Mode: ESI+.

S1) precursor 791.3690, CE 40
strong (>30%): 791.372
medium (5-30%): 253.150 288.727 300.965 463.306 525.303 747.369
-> No confident match or formula. Elutes at 356 s.

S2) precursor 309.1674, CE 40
strong (>30%): 309.168 [C15H26NaO5+ precursor]
medium (5-30%): 277.141 [C14H22NaO4+ loss of CH4O]
weak (<5%): 81.070 [C6H9+] 91.055 [C7H7+] 93.071 [C7H9+] 105.070 [C8H9+] 107.049 [C7H7O+] 177.055 277.086 281.116 291.158 [C15H24NaO4+ loss of H2O] 291.196 295.086 300.957
-> Ion C15H26NaO5+, likely [M+Na]+ of C15H26O5; structure open. Elutes at 346 s.

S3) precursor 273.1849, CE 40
strong (>30%): 273.185 [C18H25O2+ precursor]
medium (5-30%): 69.071 [C5H9+] 81.071 [C6H9+] 93.070 [C7H9+] 95.086 [C7H11+] 98.976 105.070 [C8H9+] 107.086 [C8H11+] 119.086 [C9H11+] 131.086 [C10H11+] 133.101 [C10H13+] 145.101 [C11H13+] 158.996 216.001
-> Composition C18H25O2+; not identified further. Elutes at 367 s.

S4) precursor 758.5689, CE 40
strong (>30%): 184.073 [C5H15NO4P+]
medium (5-30%): 86.097 [C5H12N+] 125.000 [C2H6O4P+] 217.045
weak (<5%): 60.081 98.984 104.107 111.081 185.043 245.064 289.053 300.954 714.377 758.567 [C42H81NO8P+ precursor]
-> [M+H]+ of PC 34:2, C42H80NO8P. Elutes at 368 s.

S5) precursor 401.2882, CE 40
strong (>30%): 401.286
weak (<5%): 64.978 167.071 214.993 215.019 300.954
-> No confident match or formula. Elutes at 363 s.

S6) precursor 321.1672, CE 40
strong (>30%): 321.167 [C16H26NaO5+ precursor]
medium (5-30%): 69.071 [C5H9+] 81.070 [C6H9+] 93.070 [C7H9+] 95.050 [C6H7O+] 95.086 [C7H11+] 105.070 [C8H9+] 107.086 [C8H11+] 109.065 [C7H9O+] 109.101 [C8H13+] 123.117 [C9H15+] 147.117 [C11H15+] 215.204 303.231
-> Ion C16H26NaO5+, likely [M+Na]+ of C16H26O5; structure open. Elutes at 375 s.

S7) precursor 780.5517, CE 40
strong (>30%): 86.097 [C5H12N+] 146.982 [C2H5NaO4P+] 215.750 597.484 721.479 [C39H71NaO8P+ loss of C3H9N] 780.554 [C42H80NNaO8P+ precursor]
medium (5-30%): 57.071 [C4H9+] 67.055 [C5H7+] 71.074 81.070 [C6H9+] 95.086 [C7H11+] 184.074 300.944 575.504
-> Ion C42H80NNaO8P+, likely [M+Na]+ of C42H80NO8P; structure open. Elutes at 371 s.

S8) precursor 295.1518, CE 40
strong (>30%): 295.152 [C14H24NaO5+ precursor]
medium (5-30%): 84.960 90.977 107.049 [C7H7O+] 174.128
weak (<5%): 69.071 [C5H9+] 81.070 [C6H9+] 83.050 [C5H7O+] 93.070 [C7H9+] 95.086 [C7H11+] 121.101 [C9H13+] 158.965 277.141 [C14H22NaO4+ loss of H2O] 277.216
-> Ion C14H24NaO5+, likely [M+Na]+ of C14H24O5; structure open. Elutes at 371 s.

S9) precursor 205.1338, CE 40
strong (>30%): 205.134 [C12H17N2O+ precursor]
medium (5-30%): 58.066 [C3H8N+]
weak (<5%): 90.977 93.070 107.086 108.081 118.065 121.102 145.101 146.060 [C9H8NO+ loss of C3H9N] 159.117 177.956 188.071 191.973
-> Ion C12H17N2O+, likely [M+H]+ of C12H16N2O; structure open. Elutes at 368 s.
Chance of each structure for C12H16N2O [M+H]+: 0.17 N-Methylcytisine, CN1CC2CC(C1)c1cccc(=O)n1C2; 0.83 none of these

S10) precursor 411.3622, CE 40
strong (>30%): 97.065 [C6H9O+] 109.065 [C7H9O+] 379.246 411.362 [C29H47O+ precursor]
medium (5-30%): 55.055 [C4H7+] 69.071 [C5H9+] 79.055 [C6H7+] 81.070 [C6H9+] 83.086 [C6H11+] 95.086 [C7H11+] 109.101 [C8H13+] 123.081 [C8H11O+] 215.027 393.224
-> Ion C29H47O+, likely [M+H]+ of C29H46O; structure open. Elutes at 374 s.
Chance of each structure for C29H46O [M+H]+: 0.15 Stigmasta-4,22-dien-3-one, CCC(C=CC(C)C1CCC2C3CCC4=CC(=O)CCC4(C)C3CCC12C)C(C)C; 0.85 none of these

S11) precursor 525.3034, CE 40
strong (>30%): 525.305 [C26H46NaO9+ precursor]
medium (5-30%): 64.978 363.251 [C20H36NaO4+] 507.295 [C26H44NaO8+ loss of H2O]
weak (<5%): 58.961 91.055 [C7H7+] 112.113 129.139 147.044 [C9H7O2+] 177.056 185.043 [C6H10NaO5+] 300.954 345.242 [C20H34NaO3+] 493.148
-> Ion C26H46NaO9+, likely [M+Na]+ of C26H46O9; structure open. Elutes at 360 s.

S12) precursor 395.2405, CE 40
strong (>30%): 395.240 [C20H36NaO6+ precursor]
weak (<5%): 183.063 [C7H12NaO4+] 262.132 307.188 [C16H28NaO4+ loss of C4H8O2] 335.221 [C18H32NaO4+ loss of C2H4O2] 337.197 365.231 [C19H34NaO5+ loss of CH2O] 377.231 [C20H34NaO5+ loss of H2O]
-> Composition C20H36NaO6+; not identified further. Elutes at 361 s.

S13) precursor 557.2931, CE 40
strong (>30%): 557.293 [C26H46NaO11+ precursor]
medium (5-30%): 395.243
weak (<5%): 61.919 61.923 64.978 145.029 [C9H5O2+] 177.054 [C10H9O3+] 203.053 [C6H12NaO6+] 300.960 377.230 [C20H34NaO5+] 469.243 495.294 [C25H44NaO8+ loss of CH2O3] 497.273 [C24H42NaO9+ loss of C2H4O2] 539.281
-> Ion C26H46NaO11+, likely [M+Na]+ of C26H46O11; structure open. Elutes at 359 s.

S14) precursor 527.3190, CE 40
strong (>30%): 527.321 [C26H48NaO9+ precursor]
medium (5-30%): 185.042 [C6H10NaO5+] 347.258 [C20H36NaO3+] 365.267 [C20H38NaO4+]
weak (<5%): 58.961 64.978 84.960 145.062 [C8H10NaO+] 203.053 [C6H12NaO6+] 300.971 331.082 348.257 365.106 509.293
-> Ion C26H48NaO9+, likely [M+Na]+ of C26H48O9; structure open. Elutes at 362 s.

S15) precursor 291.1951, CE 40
strong (>30%): 291.195 [C18H27O3+ precursor]
medium (5-30%): 55.055 [C4H7+] 67.055 [C5H7+] 69.071 [C5H9+] 81.070 [C6H9+] 93.070 [C7H9+] 95.050 [C6H7O+] 95.086 [C7H11+] 105.070 [C8H9+] 107.086 [C8H11+] 109.065 [C7H9O+] 109.102 [C8H13+] 214.241 273.185 [C18H25O2+ loss of H2O]
-> Composition C18H27O3+; not identified further. Elutes at 376 s.

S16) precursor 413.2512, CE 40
strong (>30%): 413.250 [C20H38NaO7+ precursor]
medium (5-30%): 395.241 [C20H36NaO6+ loss of H2O]
weak (<5%): 353.231 [C18H34NaO5+ loss of C2H4O2] 381.261 396.243
-> Ion C20H38NaO7+, likely [M+Na]+ of C20H38O7; structure open. Elutes at 360 s.

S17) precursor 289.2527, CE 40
strong (>30%): 55.055 [C4H7+] 69.071 [C5H9+] 81.071 [C6H9+] 90.977 93.070 [C7H9+] 95.086 [C7H11+] 105.071 [C8H9+] 107.086 [C8H11+] 109.102 [C8H13+] 121.102 [C9H13+] 123.117 [C9H15+] 133.102 [C10H13+] 220.934 289.255 [C20H33O+ precursor]
-> Composition C20H33O+; not identified further. Elutes at 349 s.

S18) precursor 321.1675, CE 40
strong (>30%): 321.168 [C16H26NaO5+ precursor]
medium (5-30%): 81.071 [C6H9+] 93.070 [C7H9+] 95.050 [C6H7O+] 109.065 [C7H9O+] 123.117 [C9H15+] 216.123 289.142 [C15H22NaO4+ loss of CH4O] 303.231
weak (<5%): 55.055 [C4H7+] 95.086 [C7H11+] 107.086 [C8H11+] 109.102 [C8H13+] 121.101 [C9H13+]
-> Ion C16H26NaO5+, likely [M+Na]+ of C16H26O5; structure open. Elutes at 343 s.

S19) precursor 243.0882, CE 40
strong (>30%): 172.087 [C10H10N3+ loss of C2HNO2] 243.087 [C12H11N4O2+ precursor]
medium (5-30%): 198.066 [C11H8N3O+ loss of CH3NO] 216.077 [C11H10N3O2+ loss of HCN] 229.071
weak (<5%): 145.076 [C9H9N2+ loss of C3H2N2O2] 170.071 [C10H8N3+ loss of C2H3NO2] 173.091 200.082 [C11H10N3O+ loss of HNCO] 211.081 216.819 217.080 229.002 229.094
-> Formula C12H10N4O2, ion [M+H]+. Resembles lumichrome (Cc1cc2nc3[nH]c(=O)[nH]c(=O)c3nc2cc1C) but not peak for peak; possibly an isomer. Elutes at 349 s.

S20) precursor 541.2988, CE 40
strong (>30%): 541.300 [C26H46NaO10+ precursor]
medium (5-30%): 361.235 [C20H34NaO4+] 379.246 [C20H36NaO5+]
weak (<5%): 64.978 79.107 95.086 [C7H11+] 147.044 [C9H7O2+] 185.042 [C6H10NaO5+] 191.069 [C9H12NaO3+] 203.056 [C8H11O6+] 300.977 380.253 479.304 523.290 [C26H44NaO9+ loss of H2O]
-> Ion C26H46NaO10+, likely [M+Na]+ of C26H46O10; structure open. Elutes at 347 s.

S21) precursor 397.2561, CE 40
strong (>30%): 397.256 [C20H38NaO6+ precursor]
weak (<5%): 300.943 335.256 [C19H36NaO3+ loss of CH2O3] 337.236 [C18H34NaO4+ loss of C2H4O2] 353.267 [C19H38NaO4+ loss of CO2] 379.246 [C20H36NaO5+ loss of H2O]
-> Composition C20H38NaO6+; not identified further. Elutes at 370 s.

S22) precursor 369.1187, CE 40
strong (>30%): 175.039 [C10H7O3+] 207.065 [C11H11O4+]
medium (5-30%): 64.978 69.034 [C4H5O+] 81.034 [C5H5O+] 91.055 [C7H7+] 119.049 [C8H7O+] 147.044 [C9H7O2+] 208.069 300.965 351.109 [C17H19O8+ loss of H2O] 369.123 [C17H21O9+ precursor]
weak (<5%): 85.029 [C4H5O2+] 337.107
-> Composition C17H21O9+; not identified further. Elutes at 351 s.

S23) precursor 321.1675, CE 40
strong (>30%): 321.168 [C16H26NaO5+ precursor]
medium (5-30%): 69.071 [C5H9+] 81.071 [C6H9+] 93.070 [C7H9+] 95.050 [C6H7O+] 95.086 [C7H11+] 107.086 [C8H11+] 109.065 [C7H9O+] 109.102 [C8H13+] 111.081 [C7H11O+] 121.101 [C9H13+] 123.117 [C9H15+] 137.096 [C9H13O+] 303.232
-> Ion C16H26NaO5+, likely [M+Na]+ of C16H26O5; structure open. Elutes at 365 s.

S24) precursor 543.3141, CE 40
strong (>30%): 543.314 [C26H48NaO10+ precursor]
medium (5-30%): 363.250 [C20H36NaO4+]
weak (<5%): 64.978 185.042 [C6H10NaO5+] 203.053 [C6H12NaO6+] 227.054 [C8H12NaO6+] 300.977 311.220 [C16H32NaO4+] 381.262 [C20H38NaO5+] 399.271 [C20H40NaO6+] 481.314 [C25H46NaO7+ loss of CH2O3] 483.291 525.302
-> Ion C26H48NaO10+, likely [M+Na]+ of C26H48O10; structure open. Elutes at 354 s.

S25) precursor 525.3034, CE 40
strong (>30%): 525.303 [C26H46NaO9+ precursor]
medium (5-30%): 345.240 [C20H34NaO3+] 363.251 [C20H36NaO4+]
weak (<5%): 64.978 81.070 [C6H9+] 111.081 [C7H11O+] 112.112 147.044 [C9H7O2+] 185.042 [C6H10NaO5+] 203.052 [C6H12NaO6+] 300.949 381.261 [C20H38NaO5+] 463.304 [C25H44NaO6+ loss of CH2O3] 507.291
-> Ion C26H46NaO9+, likely [M+Na]+ of C26H46O9; structure open. Elutes at 371 s.

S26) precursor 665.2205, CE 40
strong (>30%): 439.135 633.195 [C32H34NaO12+ loss of CH4O] 665.211
medium (5-30%): 205.047 [C9H10NaO4+] 256.071 300.959 470.154 [C23H27NaO9+•] 633.079
weak (<5%): 241.962
-> Ion C33H38NaO13+, likely [M+Na]+ of C33H38O13; structure open. Elutes at 354 s.

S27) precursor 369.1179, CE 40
strong (>30%): 175.039 [C10H7O3+] 207.065 [C11H11O4+]
medium (5-30%): 64.978 81.034 [C5H5O+] 91.055 [C7H7+] 119.049 [C8H7O+] 147.044 [C9H7O2+] 208.069 351.108 [C17H19O8+ loss of H2O]
weak (<5%): 69.034 [C4H5O+] 85.029 109.028 225.076 337.107
-> Composition C17H21O9+; not identified further. Elutes at 352 s.

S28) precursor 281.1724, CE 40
strong (>30%): 281.173 [C14H26NaO4+ precursor]
medium (5-30%): 249.146 [C13H22NaO3+ loss of CH4O]
weak (<5%): 55.055 [C4H7+] 57.071 [C4H9+] 69.071 [C5H9+] 81.070 [C6H9+] 93.070 [C7H9+] 95.086 [C7H11+] 98.976 109.101 [C8H13+] 208.130 250.147 263.091 263.164
-> Ion C14H26NaO4+, likely [M+Na]+ of C14H26O4; structure open. Elutes at 355 s.
Chance of each structure for C14H26O4 [M+Na]+: 0.08 Tetradecanedioic acid, O=C(O)CCCCCCCCCCCCC(=O)O; 0.92 none of these

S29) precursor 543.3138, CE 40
strong (>30%): 543.314 [C26H48NaO10+ precursor]
medium (5-30%): 363.252 [C20H36NaO4+] 381.262 [C20H38NaO5+]
weak (<5%): 64.978 109.065 [C7H9O+] 185.042 [C6H10NaO5+] 203.053 [C6H12NaO6+] 300.947 399.270 463.301 481.314 [C25H46NaO7+ loss of CH2O3] 483.274 499.327 [C25H48NaO8+ loss of CO2] 525.305 [C26H46NaO9+ loss of H2O]
-> Ion C26H48NaO10+, likely [M+Na]+ of C26H48O10; structure open. Elutes at 375 s.

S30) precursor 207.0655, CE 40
strong (>30%): 91.055 [C7H7+] 119.049 [C8H7O+ loss of C3H4O3] 147.044 [C9H7O2+ loss of C2H4O2] 175.039 [C10H7O3+ loss of CH4O] 207.065 [C11H11O4+ precursor]
medium (5-30%): 132.021 149.023 [C8H5O3+ loss of C3H6O] 149.096 164.047 179.070 [C10H11O3+ loss of CO] 192.042
weak (<5%): 99.045 [C5H7O2+] 157.040 164.070
-> Composition C11H11O4+; not identified further. Class: Cinnamic acids and derivatives. Elutes at 350 s.

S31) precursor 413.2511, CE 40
strong (>30%): 413.251 [C20H38NaO7+ precursor]
medium (5-30%): 395.241 [C20H36NaO6+ loss of H2O]
weak (<5%): 239.126 [C11H20NaO4+] 300.955 325.200 [C16H30NaO5+ loss of C4H8O2] 353.229 [C18H34NaO5+ loss of C2H4O2] 369.262 [C19H38NaO5+ loss of CO2] 396.245
-> Ion C20H38NaO7+, likely [M+Na]+ of C20H38O7; structure open. Elutes at 350 s.

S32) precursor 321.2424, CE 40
strong (>30%): 81.070 [C6H9+] 303.232 [C20H31O2+ loss of H2O] 321.242 [C20H33O3+ precursor]
medium (5-30%): 67.055 [C5H7+] 69.071 [C5H9+] 93.071 [C7H9+] 95.050 [C6H7O+] 95.086 [C7H11+] 107.086 [C8H11+] 109.065 [C7H9O+] 109.102 [C8H13+] 121.101 [C9H13+] 123.117 [C9H15+] 137.096 [C9H13O+]
-> Composition C20H33O3+; not identified further. Elutes at 370 s.

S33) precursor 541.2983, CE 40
strong (>30%): 541.299 [C26H46NaO10+ precursor]
medium (5-30%): 379.248 [C20H36NaO5+]
weak (<5%): 58.961 64.978 185.042 [C6H10NaO5+] 203.053 [C6H12NaO6+] 227.054 [C8H12NaO6+] 300.957 361.235 [C20H34NaO4+] 397.257 [C20H38NaO6+] 439.265 461.286 479.298 [C25H44NaO7+ loss of CH2O3] 523.287
-> Ion C26H46NaO10+, likely [M+Na]+ of C26H46O10; structure open. Elutes at 368 s.

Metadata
Organism or sample type: Triticum aestivum
Instrument: Thermo Q Exactive HF-X Orbitrap
Sample metadata: method: positive polarity, C18; material: grain; strain: Zhengmai 7698; extract: 80% methanol; chromatography: Reversed phase; Thermo Hypersil GOLD C18 (100 x 2.1mm, 1.9um); cultivar: ZM7698
Title: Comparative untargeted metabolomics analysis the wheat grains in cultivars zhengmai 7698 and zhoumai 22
